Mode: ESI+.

Scan(spectrum="F1", precursorCharge="1+", parentMz=239.1278, productMz=[239.1243,221.1133,221.0960,211.1113,193.1220,193.0867,181.0859,179.1060,179.0706,161.0960,139.0758,137.0956,109.0648,89.0596], rel=[100.00,44.65,51.37,51.29,36.07,32.77,100.00,40.22,33.39,36.43,45.37,39.25,33.47,42.39], ion=["","","","","C12H17O2+","","C10H13O3+","C11H15O2+","C10H11O3+","C11H13O+","C8H11O2+","C9H13O+","C7H9O+","C4H9O2+"])
-> The ion is C13H19O4+. (p = 0.97). It comes off at 6.0 min.

Scan(spectrum="F2", precursorCharge="1+", parentMz=239.1277, productMz=[239.1261,221.1160,203.1069,193.1220,181.0857,179.1066,175.1113,169.0858,163.0753,161.0962,151.1118,139.0752,113.0593,111.0437], rel=[51.34,15.05,8.58,12.43,76.74,24.41,11.38,21.77,19.68,12.00,8.95,100.00,10.14,14.07], ion=["C13H19O4+ (precursor)","C13H17O3+","C13H15O2+","C12H17O2+","C10H13O3+","C11H15O2+","C12H15O+","C9H13O3+","C10H11O2+","C11H13O+","C10H15O+","C8H11O2+","C6H9O2+","C6H7O2+"])
-> C13H19O4+; most likely C13H18O4 as [M+H]+. No structure assigned. (p = 0.82). It comes off at 6.8 min.

Scan(spectrum="F3", precursorCharge="1+", parentMz=564.3589, productMz=[133.0859,107.0702,89.0595,87.0438], rel=[55.13,4.99,100.00,10.59], ion=["C6H13O3+ (piece *CCOCCOCCO)","C4H11O3+ (piece *OCCOCCO)","C4H9O2+ (piece *CCOCCO)","C4H7O2+"])
-> [M+NH4]+ of C24H50O13: dodecaethylene glycol, OCCOCCOCCOCCOCCOCCOCCOCCOCCOCCOCCOCCO. Likely class: Organooxygen compounds. (p = 0.97). It comes off at 6.9 min.
Possible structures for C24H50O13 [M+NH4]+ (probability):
0.97 dodecaethylene glycol, OCCOCCOCCOCCOCCOCCOCCOCCOCCOCCOCCOCCO
0.03 other

Scan(spectrum="F4", precursorCharge="1+", parentMz=652.4110, productMz=[177.1118,133.0857,107.0699,89.0594,87.0437], rel=[5.21,49.83,6.08,100.00,15.53], ion=["C8H17O4+","C6H13O3+","","C4H9O2+","C4H7O2+"])
-> C28H58O15, [M+NH4]+: HO-PEG14-OH or an isomer (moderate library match). OCCOCCOCCOCCOCCOCCOCCOCCOCCOCCOCCOCCOCCOCCO. It comes off at 7.5 min.

Scan(spectrum="F5", precursorCharge="1+", parentMz=548.3640, productMz=[177.1120,151.0965,143.1062,133.0858,131.0694,107.0699,99.0801,89.0594,87.0437,81.0696,73.0283], rel=[7.01,5.11,16.59,74.61,4.36,6.85,30.13,100.00,17.26,6.24,5.19], ion=["C8H17O4+","C6H15O4+","C8H15O2+","C6H13O3+","C6H11O3+","C4H11O3+","C6H11O+","C4H9O2+","C4H7O2+","C6H9+","C3H5O2+"])
-> C24H54NO12+; most likely C24H50O12 as [M+NH4]+. No structure assigned. Likely class: Organooxygen compounds. (p = 0.96). It comes off at 8.3 min.

Scan(spectrum="F6", precursorCharge="1+", parentMz=636.4164, productMz=[177.1120,143.1066,133.0858,131.0709,107.0701,99.0802,89.0594,87.0438,81.0695], rel=[8.89,9.69,67.14,5.82,6.30,24.30,100.00,16.58,6.98], ion=["C8H17O4+","C8H15O2+","C6H13O3+","C6H11O3+","C4H11O3+","C6H11O+","C4H9O2+","C4H7O2+","C6H9+"])
-> C28H62NO14+; most likely C28H58O14 as [M+NH4]+. No structure assigned. (p = 0.97). It comes off at 8.9 min.

Scan(spectrum="F7", precursorCharge="1+", parentMz=225.1485, productMz=[225.1476,207.1377,179.1431,165.1273,151.1481,151.0755,139.0753,123.0804,111.0805,109.1011,95.0853,93.0697,83.0854,57.0697], rel=[77.93,56.88,100.00,15.70,54.05,23.14,20.28,29.13,16.65,23.07,36.01,29.05,13.07,45.24], ion=["C13H21O3+ (precursor)","C13H19O2+","C12H19O+","C11H17O+","C11H19+","C9H11O2+","C8H11O2+","C8H11O+","C7H11O+","C8H13+","C7H11+","C7H9+","C6H11+","C4H9+"])
-> C13H21O3+; most likely C13H20O3 as [M+H]+. No structure assigned. (p = 0.93). It comes off at 11.0 min.

Scan(spectrum="F8", precursorCharge="1+", parentMz=311.1851, productMz=[293.1743,275.1637,265.1794,257.1535,249.1845,247.1688,233.1532,219.1011,209.1167,201.0907,199.0598,191.1064,173.0959,57.0702], rel=[10.56,100.00,10.17,5.30,7.78,26.39,10.73,14.60,6.65,18.49,7.66,9.30,11.46,5.88], ion=["C17H25O4+","C17H23O3+","C16H25O3+","C17H21O2+","C16H25O2+","C16H23O2+","C15H21O2+","","C12H17O3+","","C9H11O5+","C12H15O2+","","C4H9+"])
-> The ion is C17H27O5+. (p = 0.99). It comes off at 14.2 min.

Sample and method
Instrument: LTQ Orbitrap Elite
Run type: blank
Study: Non-targted LC-MS/MS of Ostreopsis exometabolome from culture PPL extracts and PLTX standard
